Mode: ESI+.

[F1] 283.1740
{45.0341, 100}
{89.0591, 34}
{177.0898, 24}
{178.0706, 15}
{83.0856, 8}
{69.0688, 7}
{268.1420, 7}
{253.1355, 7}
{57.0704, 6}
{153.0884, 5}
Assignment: Main product ions: 89.0591 C4H9O2+, 83.0856 C6H11+, 69.0688 C5H9+, 45.0341 C2H5O+. Hexaethylene glycol, OCCOCCOCCOCCOCCOCCO or a close isomer (C12H26O7, [M+H]+). Likely class: Organooxygen compounds. Observed at 6205 s.
Possible structures for C12H26O7 [M+H]+ (probability): Hexaethylene glycol, OCCOCCOCCOCCOCCOCCO, p=0.46 | other, p=0.54

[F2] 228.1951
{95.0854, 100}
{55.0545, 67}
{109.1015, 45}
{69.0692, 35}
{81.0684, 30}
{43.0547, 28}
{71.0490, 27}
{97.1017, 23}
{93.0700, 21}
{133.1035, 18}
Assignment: Fragment formulas: 109.1015 C8H13+, 95.0854 C7H11+, 71.0490 C4H7O+, 69.0692 C5H9+, 55.0545 C4H7+, 43.0547 C3H7+. Ion formula C13H26NO2+; adduct and structure open. Observed at 6218 s.
Possible structures for C13H25NO2 [M+H]+ (probability): 13-aminotridec-8-enoic acid, NCCCCC=CCCCCCCC(=O)O, p=0.18 | other, p=0.82

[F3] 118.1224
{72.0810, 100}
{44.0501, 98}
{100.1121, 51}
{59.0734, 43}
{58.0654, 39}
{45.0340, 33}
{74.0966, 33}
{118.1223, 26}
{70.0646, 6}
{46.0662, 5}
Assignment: The precursor loses H2O (water) to 100.1121. Putatively N,N-Diethylethanolamine (C6H15NO, [M+H]+): CCN(CC)CCO. Observed at 6235 s.

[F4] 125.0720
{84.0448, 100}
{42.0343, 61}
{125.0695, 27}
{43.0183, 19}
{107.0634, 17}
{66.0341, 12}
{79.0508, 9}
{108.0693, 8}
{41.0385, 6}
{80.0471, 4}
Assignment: Fragments: 84.0448 C4H6NO+, 43.0183 C2H3O+, 42.0343 C2H4N+. Ion formula C6H9N2O+; adduct and structure open. Observed at 6245 s.

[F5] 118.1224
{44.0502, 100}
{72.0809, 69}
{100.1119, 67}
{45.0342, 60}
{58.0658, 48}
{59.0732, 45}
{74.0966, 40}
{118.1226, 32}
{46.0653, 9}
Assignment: The precursor loses H2O (water) to 100.1119, C4H11N (diethylamine) to 45.0342. C6H15NO, seen as [M+H]+. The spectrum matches N,N-Diethylethanolamine, CCN(CC)CCO (MSI level 2). Observed at 6236 s.

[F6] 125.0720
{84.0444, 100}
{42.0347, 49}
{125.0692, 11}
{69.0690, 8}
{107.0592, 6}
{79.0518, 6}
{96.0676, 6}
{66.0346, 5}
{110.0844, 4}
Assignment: Main product ions: 107.0592 C6H7N2+, 84.0444 C4H6NO+, 69.0690 C5H9+, 42.0347 C2H4N+. Ion formula C6H9N2O+; adduct and structure open. Observed at 6248 s.

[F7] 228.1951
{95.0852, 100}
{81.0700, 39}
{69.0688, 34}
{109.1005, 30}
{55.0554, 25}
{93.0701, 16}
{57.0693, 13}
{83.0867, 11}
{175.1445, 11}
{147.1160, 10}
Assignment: Fragment formulas: 95.0852 C7H11+, 81.0700 C6H9+, 69.0688 C5H9+. Ion formula C13H26NO2+; adduct and structure open. Likely class: Fatty Acyls. Observed at 6254 s.

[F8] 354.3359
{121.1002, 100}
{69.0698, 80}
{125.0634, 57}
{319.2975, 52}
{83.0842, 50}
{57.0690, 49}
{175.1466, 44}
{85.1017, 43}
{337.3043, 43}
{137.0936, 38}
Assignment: Main product ions: 319.2975 C22H39O+, 121.1002 C9H13+, 69.0698 C5H9+. Ion formula C22H44NO2+; adduct and structure open. Observed at 6246 s.
Possible structures for C22H40O2 [M+NH4]+ (probability): [(Z)-octadec-9-enyl] 2-methylprop-2-enoate, C=C(C)C(=O)OCCCCCCCCC=CCCCCCCCC, p=0.21 | other, p=0.79

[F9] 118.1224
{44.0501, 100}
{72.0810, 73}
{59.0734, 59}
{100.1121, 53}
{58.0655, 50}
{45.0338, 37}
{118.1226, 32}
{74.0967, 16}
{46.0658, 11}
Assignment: Losses: H2O (water) to 100.1121. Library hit: N,N-Diethylethanolamine; C6H15NO; [M+H]+; CCN(CC)CCO. Observed at 6203 s.

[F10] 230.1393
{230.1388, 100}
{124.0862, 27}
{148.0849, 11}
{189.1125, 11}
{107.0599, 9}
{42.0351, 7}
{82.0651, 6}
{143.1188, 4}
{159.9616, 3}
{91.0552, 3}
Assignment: Fragments: 189.1125 C10H13N4+, 124.0862 C6H10N3+, 107.0599 C6H7N2+, 82.0651 C5H8N+. Ion formula C12H16N5+; adduct and structure open. Likely class: Diazines. Observed at 6244 s.

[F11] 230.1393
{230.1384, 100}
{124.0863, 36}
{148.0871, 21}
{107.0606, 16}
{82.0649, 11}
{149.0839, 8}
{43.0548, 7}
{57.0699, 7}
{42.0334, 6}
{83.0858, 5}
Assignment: Ion formula C12H16N5+; adduct and structure open. Likely class: Diazines. Observed at 6209 s.

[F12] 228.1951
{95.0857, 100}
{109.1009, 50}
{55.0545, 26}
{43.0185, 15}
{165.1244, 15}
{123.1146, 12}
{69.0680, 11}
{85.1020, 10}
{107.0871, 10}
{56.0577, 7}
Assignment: Fragment formulas: 109.1009 C8H13+, 95.0857 C7H11+. Ion formula C13H26NO2+; adduct and structure open. Observed at 6219 s.

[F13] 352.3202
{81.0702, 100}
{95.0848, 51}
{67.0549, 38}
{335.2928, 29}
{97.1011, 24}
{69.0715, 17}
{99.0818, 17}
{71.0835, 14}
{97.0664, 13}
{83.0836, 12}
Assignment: Peaks explained: 95.0848 C7H11+, 81.0702 C6H9+. Ion formula C22H42NO2+; adduct and structure open. Observed at 6251 s.

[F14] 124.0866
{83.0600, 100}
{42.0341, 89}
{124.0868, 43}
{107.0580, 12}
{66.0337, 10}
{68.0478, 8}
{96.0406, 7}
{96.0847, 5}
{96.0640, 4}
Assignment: Main product ions: 83.0600 C4H7N2+, 66.0337 C4H4N+, 42.0341 C2H4N+. Ion formula C6H10N3+; adduct and structure open. Observed at 6188 s.

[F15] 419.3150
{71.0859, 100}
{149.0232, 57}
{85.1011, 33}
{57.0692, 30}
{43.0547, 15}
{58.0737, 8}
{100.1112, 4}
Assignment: Main product ions: 149.0232 C8H5O3+, 71.0859 C5H11+. Neutral formula C26H42O4 ([M+H]+); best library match Bis(3,5,5-trimethylhexyl) phthalate, SMILES CC(CCOC(=O)c1ccccc1C(=O)OCCC(C)CC(C)(C)C)CC(C)(C)C. Regioisomers cannot be ruled out by MS2. Observed at 6225 s.

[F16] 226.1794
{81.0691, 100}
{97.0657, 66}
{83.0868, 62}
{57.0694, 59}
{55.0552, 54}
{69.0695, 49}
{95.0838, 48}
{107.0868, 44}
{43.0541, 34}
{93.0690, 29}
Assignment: Fragment formulas: 97.0657 C6H9O+, 81.0691 C6H9+. Ion formula C13H24NO2+; adduct and structure open. Observed at 6258 s.

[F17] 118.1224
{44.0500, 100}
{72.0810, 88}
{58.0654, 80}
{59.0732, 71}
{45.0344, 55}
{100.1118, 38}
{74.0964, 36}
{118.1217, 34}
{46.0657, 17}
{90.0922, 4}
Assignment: Neutral losses: C4H11N (diethylamine) to 45.0344. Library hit: N,N-Diethylethanolamine; C6H15NO; [M+H]+; C(O)CN(CC)CC. Observed at 6202 s.

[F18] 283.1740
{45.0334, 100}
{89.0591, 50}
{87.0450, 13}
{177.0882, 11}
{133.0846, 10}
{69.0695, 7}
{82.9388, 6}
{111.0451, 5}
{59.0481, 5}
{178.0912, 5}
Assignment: Peaks explained: 133.0846 C6H13O3+, 89.0591 C4H9O2+, 87.0450 C4H7O2+, 45.0334 C2H5O+. Hexaethylene glycol, OCCOCCOCCOCCOCCOCCO or a close isomer (C12H26O7, [M+H]+). Likely class: Organooxygen compounds. Observed at 6206 s.
Possible structures for C12H26O7 [M+H]+ (probability): Hexaethylene glycol, OCCOCCOCCOCCOCCOCCO, p=0.47 | other, p=0.53

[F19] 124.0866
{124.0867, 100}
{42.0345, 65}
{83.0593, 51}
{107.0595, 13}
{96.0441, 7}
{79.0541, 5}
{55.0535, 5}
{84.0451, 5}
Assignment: Ion formula C6H10N3+; adduct and structure open. Observed at 6224 s.

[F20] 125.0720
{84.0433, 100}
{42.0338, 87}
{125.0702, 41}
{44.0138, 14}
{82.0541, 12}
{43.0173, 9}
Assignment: Peaks explained: 84.0433 C4H6NO+, 44.0138 CH2NO+, 43.0173 C2H3O+, 42.0338 C2H4N+. Ion formula C6H9N2O+; adduct and structure open. Observed at 6211 s.

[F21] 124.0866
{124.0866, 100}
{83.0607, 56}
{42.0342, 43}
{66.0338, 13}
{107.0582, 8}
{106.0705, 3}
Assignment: Assigned ions: 83.0607 C4H7N2+, 66.0338 C4H4N+, 42.0342 C2H4N+. Ion formula C6H10N3+; adduct and structure open. Observed at 6226 s.

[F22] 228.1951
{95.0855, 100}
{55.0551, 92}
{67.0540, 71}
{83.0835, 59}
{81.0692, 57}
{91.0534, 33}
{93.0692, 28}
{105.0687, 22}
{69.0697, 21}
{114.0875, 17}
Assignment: Main product ions: 95.0855 C7H11+, 93.0692 C7H9+, 91.0534 C7H7+, 81.0692 C6H9+, 67.0540 C5H7+, 55.0551 C4H7+. Ion formula C13H26NO2+; adduct and structure open. Observed at 6187 s.

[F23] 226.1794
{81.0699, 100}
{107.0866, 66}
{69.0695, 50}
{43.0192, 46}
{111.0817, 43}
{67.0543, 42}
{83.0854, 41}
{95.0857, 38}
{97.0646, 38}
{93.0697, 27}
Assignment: Ion formula C13H24NO2+; adduct and structure open. Observed at 6191 s.

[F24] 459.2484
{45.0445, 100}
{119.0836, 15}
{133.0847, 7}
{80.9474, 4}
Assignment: Unknown. Observed at 6205 s.

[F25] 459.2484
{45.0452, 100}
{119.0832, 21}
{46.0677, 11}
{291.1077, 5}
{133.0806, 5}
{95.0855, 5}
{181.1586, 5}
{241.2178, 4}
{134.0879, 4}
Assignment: Unknown. Observed at 6240 s.

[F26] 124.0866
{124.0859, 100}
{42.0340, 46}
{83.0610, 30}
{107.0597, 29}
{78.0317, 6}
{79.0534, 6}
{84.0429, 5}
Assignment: Ion formula C6H10N3+; adduct and structure open. Observed at 6191 s.

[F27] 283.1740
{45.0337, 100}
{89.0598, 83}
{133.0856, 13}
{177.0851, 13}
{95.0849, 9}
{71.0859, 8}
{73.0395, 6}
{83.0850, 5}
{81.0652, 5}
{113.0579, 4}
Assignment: Hexaethylene glycol, OCCOCCOCCOCCOCCOCCO or a close isomer (C12H26O7, [M+H]+). Likely class: Organooxygen compounds. Observed at 6238 s.
Possible structures for C12H26O7 [M+H]+ (probability): Hexaethylene glycol, OCCOCCOCCOCCOCCOCCO, p=0.47 | other, p=0.53

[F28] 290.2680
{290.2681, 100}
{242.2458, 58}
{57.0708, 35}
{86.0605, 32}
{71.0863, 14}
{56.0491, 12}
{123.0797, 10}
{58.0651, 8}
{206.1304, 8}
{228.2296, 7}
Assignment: Fragment formulas: 242.2458 C15H32NO+, 57.0708 C4H9+. Ion formula C16H36NO3+; adduct and structure open. Likely class: Organonitrogen compounds. Observed at 6220 s.
Possible structures for C16H36NO3 [M]+ (probability): dodecyl-hydroxy-bis(2-hydroxyethyl)azanium, CCCCCCCCCCCC[N+](O)(CCO)CCO, p=0.30 | other, p=0.70

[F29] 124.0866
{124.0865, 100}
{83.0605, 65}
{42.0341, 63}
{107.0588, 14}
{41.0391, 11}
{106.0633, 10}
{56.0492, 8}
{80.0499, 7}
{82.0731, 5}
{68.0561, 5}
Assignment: Fragments: 83.0605 C4H7N2+, 56.0492 C3H6N+, 42.0341 C2H4N+, 41.0391 C3H5+. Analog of 2,3,5-Trimethylpyrazine (Cc1cnc(C)c(C)n1); mass difference +0.9952, +N -CH. Ion C6H10N3+, neutral C6H9N3. The link is tentative. Observed at 6258 s.

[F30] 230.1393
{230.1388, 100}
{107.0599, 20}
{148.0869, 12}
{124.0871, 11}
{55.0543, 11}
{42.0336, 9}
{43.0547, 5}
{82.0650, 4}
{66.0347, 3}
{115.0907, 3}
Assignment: Fragments: 148.0869 C8H10N3+, 124.0871 C6H10N3+, 107.0599 C6H7N2+. Ion formula C12H16N5+; adduct and structure open. Likely class: Diazines. Observed at 6242 s.

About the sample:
Organism: Homo sapiens
Acquired on: 6545 Q-TOF LC/MS
Dose: 5 uL injection
Data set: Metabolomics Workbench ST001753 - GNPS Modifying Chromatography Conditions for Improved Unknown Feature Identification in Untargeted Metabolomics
Keywords: GNPS
